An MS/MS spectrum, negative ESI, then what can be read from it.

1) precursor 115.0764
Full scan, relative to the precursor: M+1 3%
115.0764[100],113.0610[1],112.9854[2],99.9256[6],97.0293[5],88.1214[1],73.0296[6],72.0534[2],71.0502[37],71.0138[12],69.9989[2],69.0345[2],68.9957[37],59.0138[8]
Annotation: Likely formula C6H12O2 ([M-H]-, ion C6H11O2-). Eluted at 0.5 min. Collision energy 30.
Chance of each structure for C6H12O2 [M-H]-: hexanoate, CCCCCC(=O)O: 0.46 | 2-ethylbutyric acid, CCC(CC)C(=O)O: 0.05 | 2-Methylvaleric Acid, CCCC(C)C(=O)O: 0.05 | 2,3-dimethylbutyric acid, CC(C)C(C)C(=O)O: 0.05 | 4-Methylvaleric acid, CC(C)CCC(=O)O: 0.04 | none of these: 0.35
Annotated peaks: 59.0138 C2H3O2- | 69.0345 C4H5O- | 71.0138 C3H3O2- | 71.0502 C4H7O- | 73.0296 C3H5O2- | 115.0764 C6H11O2- precursor

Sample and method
Organism or sample type: Homo sapiens
Instrument: Thermo Q Exactive Orbitrap
Sample: treatment: ayahuasca; clinical group: treatment-resistant depression; material: blood serum; chromatography: Reversed phase; ACQUITY UPLC BEH C18 (50 x 2.1 mm, 1.7 µm); sample source: Blood serum
Study: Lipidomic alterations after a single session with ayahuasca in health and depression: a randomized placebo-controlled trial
